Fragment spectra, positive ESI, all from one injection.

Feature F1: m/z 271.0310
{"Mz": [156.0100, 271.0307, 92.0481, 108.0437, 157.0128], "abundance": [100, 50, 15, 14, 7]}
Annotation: Putatively sulfamethizole (C9H10N4O2S2, [M+H]+): Cc1nnc(NS(=O)(=O)c2ccc(N)cc2)s1. Observed at 2.5 min.
Peak formulas, by exact mass: 92.0481 = C6H6N+ from *c1ccc(N)cc1; 108.0437 = C6H6NO+; 156.0100 = C6H6NO2S+ from *S(=O)(=O)c1ccc(N)cc1; 271.0307 = C9H11N4O2S2+ (precursor)

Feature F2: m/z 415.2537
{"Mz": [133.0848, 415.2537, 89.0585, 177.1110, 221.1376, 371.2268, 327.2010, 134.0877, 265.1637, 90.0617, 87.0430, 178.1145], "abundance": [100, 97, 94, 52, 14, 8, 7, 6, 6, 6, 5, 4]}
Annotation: Level 2: Nonaethylene glycol | C18H38O10 | [M+H]+ | OCCOCCOCCOCCOCCOCCOCCOCCOCCO. Observed at 2.6 min.
Peak formulas, by exact mass: 87.0430 = C4H7O2+; 89.0585 = C4H9O2+ from *CCOCCO; 133.0848 = C6H13O3+ from *CCOCCOCCO; 221.1376 = C10H21O5+ from *CCOCCOCCOCCOCCO; 265.1637 = C12H25O6+ from *CCOCCOCCOCCOCCOCCO; 327.2010 = C14H31O8+ from *OCCOCCOCCOCCOCCOCCOCCO; 371.2268 = C16H35O9+; 415.2537 = C18H39O10+ (precursor)

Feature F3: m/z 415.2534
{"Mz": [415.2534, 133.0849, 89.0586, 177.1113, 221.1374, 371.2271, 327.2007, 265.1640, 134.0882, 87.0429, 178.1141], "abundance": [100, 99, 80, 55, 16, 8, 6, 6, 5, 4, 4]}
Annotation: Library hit: Nonaethylene glycol; C18H38O10; [M+H]+; C(COCCOCCOCCO)OCCOCCOCCOCCOCCO. Observed at 2.6 min.
Peak formulas, by exact mass: 87.0429 = C4H7O2+; 89.0586 = C4H9O2+ from *CCOCCO; 133.0849 = C6H13O3+ from *CCOCCOCCO; 221.1374 = C10H21O5+ from *CCOCCOCCOCCOCCO; 265.1640 = C12H25O6+ from *CCOCCOCCOCCOCCOCCO; 327.2007 = C14H31O8+ from *OCCOCCOCCOCCOCCOCCOCCO; 371.2271 = C16H35O9+; 415.2534 = C18H39O10+ (precursor)

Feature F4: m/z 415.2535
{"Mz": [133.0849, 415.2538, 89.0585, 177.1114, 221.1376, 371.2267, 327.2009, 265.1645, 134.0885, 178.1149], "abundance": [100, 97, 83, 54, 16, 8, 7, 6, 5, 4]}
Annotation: Level 2: Nonaethylene glycol | C18H38O10 | [M+H]+ | OCCOCCOCCOCCOCCOCCOCCOCCOCCO Stereochemistry is not determined. Observed at 2.6 min.
Peak formulas, by exact mass: 89.0585 = C4H9O2+ from *CCOCCO; 133.0849 = C6H13O3+ from *CCOCCOCCO; 221.1376 = C10H21O5+ from *CCOCCOCCOCCOCCO; 265.1645 = C12H25O6+ from *CCOCCOCCOCCOCCOCCO; 327.2009 = C14H31O8+ from *OCCOCCOCCOCCOCCOCCOCCO; 371.2267 = C16H35O9+; 415.2538 = C18H39O10+ (precursor)

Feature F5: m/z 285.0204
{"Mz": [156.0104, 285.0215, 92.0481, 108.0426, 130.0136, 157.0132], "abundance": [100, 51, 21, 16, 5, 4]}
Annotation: Level 3: related to the [M+H]+ ion of Sulfadiazine, Nc1ccc(S(=O)(=O)Nc2ncccn2)cc1, with +Cl -H (+33.9610 Da). Likely C10H9ClN4O2S, observed as [M+H]+. Treat the relationship as a lead only. Observed at 2.8 min.
Peak formulas, by exact mass: 92.0481 = C6H6N+; 108.0426 = C4H4N4+•; 156.0104 = C6H6NO2S+; 285.0215 = C10H10ClN4O2S+ (precursor)

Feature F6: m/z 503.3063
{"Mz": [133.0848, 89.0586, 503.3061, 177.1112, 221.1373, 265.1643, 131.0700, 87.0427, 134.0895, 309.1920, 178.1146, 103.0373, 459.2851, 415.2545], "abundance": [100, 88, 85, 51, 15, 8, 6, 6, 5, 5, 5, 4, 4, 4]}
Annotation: undecaethylene glycol, C22H46O12, [M+H]+, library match (level 2). SMILES OCCOCCOCCOCCOCCOCCOCCOCCOCCOCCOCCO Regioisomers cannot be ruled out by MS2. Observed at 2.8 min.
Peak formulas, by exact mass: 87.0427 = C4H7O2+; 89.0586 = C4H9O2+ from *CCOCCO; 131.0700 = C6H11O3+; 133.0848 = C6H13O3+ from *CCOCCOCCO; 221.1373 = C10H21O5+ from *CCOCCOCCOCCOCCO; 265.1643 = C12H25O6+ from *CCOCCOCCOCCOCCOCCO; 503.3061 = C22H47O12+ (precursor)

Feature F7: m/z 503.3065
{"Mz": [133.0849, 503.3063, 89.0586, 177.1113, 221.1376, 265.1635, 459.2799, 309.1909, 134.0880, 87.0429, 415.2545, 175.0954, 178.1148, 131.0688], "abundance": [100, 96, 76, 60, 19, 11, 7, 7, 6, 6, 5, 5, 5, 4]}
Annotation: Putatively undecaethylene glycol (C22H46O12, [M+H]+): OCCOCCOCCOCCOCCOCCOCCOCCOCCOCCOCCO. Observed at 2.8 min.
Peak formulas, by exact mass: 87.0429 = C4H7O2+; 89.0586 = C4H9O2+ from *CCOCCO; 131.0688 = C6H11O3+; 133.0849 = C6H13O3+ from *CCOCCOCCO; 175.0954 = C8H15O4+; 221.1376 = C10H21O5+ from *CCOCCOCCOCCOCCO; 265.1635 = C12H25O6+ from *CCOCCOCCOCCOCCOCCO; 503.3063 = C22H47O12+ (precursor)

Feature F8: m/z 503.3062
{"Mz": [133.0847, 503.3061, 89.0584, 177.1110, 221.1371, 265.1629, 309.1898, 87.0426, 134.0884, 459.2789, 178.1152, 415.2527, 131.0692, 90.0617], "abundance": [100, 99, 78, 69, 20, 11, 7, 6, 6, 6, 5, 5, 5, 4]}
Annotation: [M+H]+, C22H46O12, OCCOCCOCCOCCOCCOCCOCCOCCOCCOCCOCCO, undecaethylene glycol [level 2]. Observed at 2.9 min.
Peak formulas, by exact mass: 87.0426 = C4H7O2+; 89.0584 = C4H9O2+ from *CCOCCO; 131.0692 = C6H11O3+; 133.0847 = C6H13O3+ from *CCOCCOCCO; 221.1371 = C10H21O5+ from *CCOCCOCCOCCOCCO; 265.1629 = C12H25O6+ from *CCOCCOCCOCCOCCOCCO; 503.3061 = C22H47O12+ (precursor)

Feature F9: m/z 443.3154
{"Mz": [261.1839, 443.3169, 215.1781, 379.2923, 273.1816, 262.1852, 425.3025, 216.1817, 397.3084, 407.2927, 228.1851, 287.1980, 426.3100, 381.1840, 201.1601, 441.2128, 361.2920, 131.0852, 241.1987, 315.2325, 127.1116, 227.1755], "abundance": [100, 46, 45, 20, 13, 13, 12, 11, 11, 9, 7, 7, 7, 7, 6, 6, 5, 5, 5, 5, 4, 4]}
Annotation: Ion formula C28H43O4+; adduct and structure open. Observed at 4.5 min.
Peak formulas, by exact mass: 127.1116 = C8H15O+; 131.0852 = C10H11+; 215.1781 = C16H23+; 261.1839 = C17H25O2+; 273.1816 = C18H25O2+; 287.1980 = C19H27O2+; 397.3084 = C27H41O2+; 407.2927 = C28H39O2+; 425.3025 = C28H41O3+; 443.3169 = C28H43O4+ (precursor)
Candidates for C28H42O4 [M+H]+, with the chance of each: Ilekudinnol B, C=C1C(O)C(O)CC2(C)C1CCC1C3CCC4(C(=O)O)CCC(C)C(C)C4C3=CCC12C, p=20%; CC1C(O)CCC2(C)C1CCC1(C)C3CCC4(C)CCC(C)(C(=O)O)CC4C3=CC(=O)C12, p=4%; none of these, p=76%

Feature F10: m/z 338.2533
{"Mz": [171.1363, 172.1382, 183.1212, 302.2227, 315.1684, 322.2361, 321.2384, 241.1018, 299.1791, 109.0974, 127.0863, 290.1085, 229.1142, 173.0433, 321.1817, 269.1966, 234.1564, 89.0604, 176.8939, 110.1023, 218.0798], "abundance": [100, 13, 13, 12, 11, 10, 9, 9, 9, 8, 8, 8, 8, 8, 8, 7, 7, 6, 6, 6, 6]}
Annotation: Ion formula C16H36NO6+; adduct and structure open. This ion alone may not settle the call. Observed at 4.9 min.
Peak formulas, by exact mass: 171.1363 = C10H19O2+

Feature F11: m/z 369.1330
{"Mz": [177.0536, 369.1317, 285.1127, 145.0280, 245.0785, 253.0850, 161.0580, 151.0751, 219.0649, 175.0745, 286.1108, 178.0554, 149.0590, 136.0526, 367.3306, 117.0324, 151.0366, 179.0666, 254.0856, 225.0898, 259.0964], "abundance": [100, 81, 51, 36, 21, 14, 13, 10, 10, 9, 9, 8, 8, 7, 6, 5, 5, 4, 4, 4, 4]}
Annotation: Level 2: curcumin | C21H20O6 | [M+H]+ | C(=Cc1ccc(O)c(OC)c1)C(=O)CC(=O)C=Cc1ccc(O)c(OC)c1 Ambiguous: COc1cc(C=CC(=O)C=C(O)C=Cc2ccc(O)c(OC)c2)ccc1O fits too. Observed at 5.1 min.
Peak formulas, by exact mass: 117.0324 = C8H5O+; 145.0280 = C9H5O2+; 149.0590 = C9H9O2+; 151.0751 = C9H11O2+; 161.0580 = C10H9O2+; 175.0745 = C11H11O2+; 177.0536 = C10H9O3+; 219.0649 = C12H11O4+; 225.0898 = C15H13O2+; 245.0785 = C14H13O4+; 253.0850 = C16H13O3+; 259.0964 = C15H15O4+; 369.1317 = C21H21O6+ (precursor)

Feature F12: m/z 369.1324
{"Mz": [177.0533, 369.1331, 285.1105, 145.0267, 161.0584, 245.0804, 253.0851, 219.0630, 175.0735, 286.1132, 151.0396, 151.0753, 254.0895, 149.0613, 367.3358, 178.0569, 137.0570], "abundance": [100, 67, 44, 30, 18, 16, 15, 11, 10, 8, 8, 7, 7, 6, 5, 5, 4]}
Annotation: [M+H]+ of curcumin (C21H20O6); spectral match. COc1cc(C=CC(=O)CC(=O)C=Cc2ccc(O)c(OC)c2)ccc1O Ambiguous: COc1ccc(C=CC(=O)CC(=O)C=Cc2cccc(O)c2OC)cc1O fits too. Observed at 5.1 min.
Peak formulas, by exact mass: 145.0267 = C9H5O2+; 151.0753 = C9H11O2+; 161.0584 = C10H9O2+; 175.0735 = C11H11O2+; 177.0533 = C10H9O3+; 219.0630 = C12H11O4+; 245.0804 = C14H13O4+; 253.0851 = C16H13O3+; 285.1105 = C17H17O4+; 369.1331 = C21H21O6+ (precursor)

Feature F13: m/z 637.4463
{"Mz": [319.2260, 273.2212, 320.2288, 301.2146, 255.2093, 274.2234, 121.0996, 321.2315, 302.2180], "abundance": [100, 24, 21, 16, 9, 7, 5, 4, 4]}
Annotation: Ion formula C40H61O6+; adduct and structure open. Observed at 5.3 min.
Peak formulas, by exact mass: 121.0996 = C9H13+; 255.2093 = C19H27+; 273.2212 = C19H29O+; 301.2146 = C20H29O2+; 319.2260 = C20H31O3+

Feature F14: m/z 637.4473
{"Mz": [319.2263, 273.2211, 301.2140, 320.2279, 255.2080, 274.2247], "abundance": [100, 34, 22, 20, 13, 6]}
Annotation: Ion formula C40H61O6+; adduct and structure open. Observed at 5.3 min.
Peak formulas, by exact mass: 255.2080 = C19H27+; 273.2211 = C19H29O+; 301.2140 = C20H29O2+; 319.2263 = C20H31O3+

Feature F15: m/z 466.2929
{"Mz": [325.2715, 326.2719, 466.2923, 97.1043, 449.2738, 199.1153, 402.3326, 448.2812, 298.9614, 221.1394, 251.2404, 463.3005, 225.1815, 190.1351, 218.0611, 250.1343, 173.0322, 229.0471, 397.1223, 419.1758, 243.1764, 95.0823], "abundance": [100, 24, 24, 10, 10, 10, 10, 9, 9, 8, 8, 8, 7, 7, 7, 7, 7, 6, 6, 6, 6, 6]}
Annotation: Level 3: LPE 17:1 | C22H44NO7P | [M+H]+. Double-bond position and branching are not determined. Observed at 5.8 min.
Peak formulas, by exact mass: 325.2715 = C20H37O3+; 448.2812 = C22H43NO6P+; 466.2923 = C22H45NO7P+ (precursor)

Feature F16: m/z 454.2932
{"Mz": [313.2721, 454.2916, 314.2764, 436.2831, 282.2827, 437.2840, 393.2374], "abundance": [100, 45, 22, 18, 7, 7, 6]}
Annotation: [M+H]+ of LPE 16:0, C21H44NO7P (rule-based lipid annotation). Observed at 5.8 min.
Peak formulas, by exact mass: 313.2721 = C19H37O3+; 393.2374 = C19H38O6P+; 454.2916 = C21H45NO7P+ (precursor)

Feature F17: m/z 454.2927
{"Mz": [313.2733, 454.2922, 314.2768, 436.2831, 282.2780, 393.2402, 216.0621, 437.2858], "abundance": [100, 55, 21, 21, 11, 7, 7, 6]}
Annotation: [M+H]+ of LPE 16:0, C21H44NO7P (rule-based lipid annotation). The spectrum gives chain length, not branching or attachment site. Observed at 5.8 min.
Peak formulas, by exact mass: 216.0621 = C5H15NO6P+; 282.2780 = C18H36NO+; 313.2733 = C19H37O3+; 393.2402 = C19H38O6P+; 454.2922 = C21H45NO7P+ (precursor)

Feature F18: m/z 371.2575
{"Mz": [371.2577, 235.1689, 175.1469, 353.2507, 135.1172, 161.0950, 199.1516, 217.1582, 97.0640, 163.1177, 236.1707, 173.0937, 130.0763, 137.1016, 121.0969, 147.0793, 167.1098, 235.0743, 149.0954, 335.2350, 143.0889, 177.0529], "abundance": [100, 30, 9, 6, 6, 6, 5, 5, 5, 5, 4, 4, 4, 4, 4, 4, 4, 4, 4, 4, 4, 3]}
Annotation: Ion formula C24H35O3+; adduct and structure open. Observed at 5.8 min.
Peak formulas, by exact mass: 97.0640 = C6H9O+; 130.0763 = C10H10+•; 147.0793 = C10H11O+; 149.0954 = C10H13O+; 161.0950 = C11H13O+; 175.1469 = C13H19+; 177.0529 = C10H9O3+; 217.1582 = C15H21O+; 235.1689 = C15H23O2+; 335.2350 = C24H31O+; 371.2577 = C24H35O3+ (precursor)

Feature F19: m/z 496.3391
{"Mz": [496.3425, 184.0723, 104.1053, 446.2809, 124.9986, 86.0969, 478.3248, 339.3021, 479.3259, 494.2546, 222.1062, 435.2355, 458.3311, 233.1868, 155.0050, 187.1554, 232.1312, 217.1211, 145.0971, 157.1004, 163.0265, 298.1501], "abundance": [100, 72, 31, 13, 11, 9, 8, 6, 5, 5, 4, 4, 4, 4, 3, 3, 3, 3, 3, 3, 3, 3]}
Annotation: [M+H]+ of LPC 16:0, C24H50NO7P (rule-based lipid annotation). Branching and the place of the chain on the backbone are not determined. Observed at 5.9 min.
Peak formulas, by exact mass: 86.0969 = C5H12N+; 104.1053 = C5H14NO+; 124.9986 = C2H6O4P+; 157.1004 = C12H13+; 184.0723 = C5H15NO4P+; 217.1211 = C14H17O2+; 232.1312 = C14H18NO2+; 478.3248 = C24H49NO6P+; 496.3425 = C24H51NO7P+ (precursor)

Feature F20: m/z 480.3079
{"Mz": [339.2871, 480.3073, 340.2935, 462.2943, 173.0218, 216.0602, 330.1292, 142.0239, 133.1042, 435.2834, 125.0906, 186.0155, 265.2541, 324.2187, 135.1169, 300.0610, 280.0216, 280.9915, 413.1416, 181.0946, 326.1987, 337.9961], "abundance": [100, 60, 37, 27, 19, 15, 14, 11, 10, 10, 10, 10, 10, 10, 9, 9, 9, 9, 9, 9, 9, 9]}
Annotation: Level 3: LPE 18:1 | C23H46NO7P | [M+H]+. Observed at 6.0 min.
Peak formulas, by exact mass: 135.1169 = C10H15+; 186.0155 = C3H9NO6P+; 339.2871 = C21H39O3+; 435.2834 = C22H44O6P+; 462.2943 = C23H45NO6P+; 480.3073 = C23H47NO7P+ (precursor)

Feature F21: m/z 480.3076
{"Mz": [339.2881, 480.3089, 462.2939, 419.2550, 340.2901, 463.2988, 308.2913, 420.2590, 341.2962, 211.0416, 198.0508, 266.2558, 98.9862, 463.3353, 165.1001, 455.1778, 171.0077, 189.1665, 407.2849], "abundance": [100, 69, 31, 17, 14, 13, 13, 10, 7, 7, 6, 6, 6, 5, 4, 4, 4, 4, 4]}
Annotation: [M+H]+ of LPE 18:1, C23H46NO7P (rule-based lipid annotation). Observed at 6.0 min.
Peak formulas, by exact mass: 198.0508 = C5H13NO5P+; 308.2913 = C20H38NO+; 339.2881 = C21H39O3+; 419.2550 = C21H40O6P+; 462.2939 = C23H45NO6P+; 480.3089 = C23H47NO7P+ (precursor)

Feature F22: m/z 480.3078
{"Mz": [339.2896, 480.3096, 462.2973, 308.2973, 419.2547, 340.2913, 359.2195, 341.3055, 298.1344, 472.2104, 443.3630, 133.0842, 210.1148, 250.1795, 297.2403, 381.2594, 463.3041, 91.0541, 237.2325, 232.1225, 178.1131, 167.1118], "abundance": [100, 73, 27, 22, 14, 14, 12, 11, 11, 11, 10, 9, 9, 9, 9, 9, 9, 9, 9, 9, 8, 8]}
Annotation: Level 3: LPE 18:1 | C23H46NO7P | [M+H]+. Observed at 6.0 min.
Peak formulas, by exact mass: 91.0541 = C7H7+; 133.0842 = C6H13O3+; 250.1795 = C15H24NO2+; 297.2403 = C18H33O3+; 339.2896 = C21H39O3+; 419.2547 = C21H40O6P+; 462.2973 = C23H45NO6P+; 480.3096 = C23H47NO7P+ (precursor)

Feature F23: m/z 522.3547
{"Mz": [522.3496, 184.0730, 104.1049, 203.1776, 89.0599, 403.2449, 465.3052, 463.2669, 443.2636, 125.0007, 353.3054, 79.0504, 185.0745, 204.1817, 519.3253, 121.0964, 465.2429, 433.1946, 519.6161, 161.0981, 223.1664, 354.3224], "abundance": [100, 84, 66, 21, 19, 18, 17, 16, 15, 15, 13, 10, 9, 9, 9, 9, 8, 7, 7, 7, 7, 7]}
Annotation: lysophosphatidylcholine; LPC 18:1; C26H52NO7P; [M+H]+. Observed at 6.0 min.
Peak formulas, by exact mass: 184.0730 = C5H15NO4P+; 203.1776 = C15H23+; 353.3054 = C25H39N+•; 522.3496 = C26H53NO7P+ (precursor)

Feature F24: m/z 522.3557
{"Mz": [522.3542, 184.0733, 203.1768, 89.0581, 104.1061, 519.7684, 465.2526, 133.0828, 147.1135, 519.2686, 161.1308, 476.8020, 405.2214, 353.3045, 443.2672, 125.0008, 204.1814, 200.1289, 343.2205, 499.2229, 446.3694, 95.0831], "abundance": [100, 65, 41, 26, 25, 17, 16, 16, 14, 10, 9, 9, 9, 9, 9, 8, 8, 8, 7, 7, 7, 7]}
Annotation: Fragments are those of a lysophosphatidylcholine. Mass fits LPC 18:1, C26H52NO7P, as [M+H]+. Observed at 6.0 min.
Peak formulas, by exact mass: 104.1061 = C5H14NO+; 161.1308 = C12H17+; 184.0733 = C5H15NO4P+; 343.2205 = C15H36O6P+; 353.3045 = C22H41O3+; 522.3542 = C26H53NO7P+ (precursor)

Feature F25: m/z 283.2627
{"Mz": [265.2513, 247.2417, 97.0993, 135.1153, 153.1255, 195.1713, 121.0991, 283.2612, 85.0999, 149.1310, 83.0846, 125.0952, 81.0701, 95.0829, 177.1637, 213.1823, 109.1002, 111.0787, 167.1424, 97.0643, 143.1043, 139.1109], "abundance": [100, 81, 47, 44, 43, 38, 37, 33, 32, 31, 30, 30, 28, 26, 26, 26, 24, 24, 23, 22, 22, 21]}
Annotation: Ion formula C18H35O2+; adduct and structure open. Observed at 6.4 min.
Peak formulas, by exact mass: 81.0701 = C6H9+; 83.0846 = C6H11+; 85.0999 = C6H13+; 97.0643 = C6H9O+; 109.1002 = C8H13+; 125.0952 = C8H13O+; 135.1153 = C10H15+; 139.1109 = C9H15O+; 149.1310 = C11H17+; 153.1255 = C10H17O+; 167.1424 = C11H19O+; 213.1823 = C13H25O2+; 247.2417 = C18H31+; 265.2513 = C18H33O+; 283.2612 = C18H35O2+ (precursor)

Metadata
Species: Homo sapiens
Acquired on: maXis
Study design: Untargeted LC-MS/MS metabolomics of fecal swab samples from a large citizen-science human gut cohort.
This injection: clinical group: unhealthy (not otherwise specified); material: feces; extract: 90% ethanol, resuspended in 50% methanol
Data set: AmericanGut3K dataset
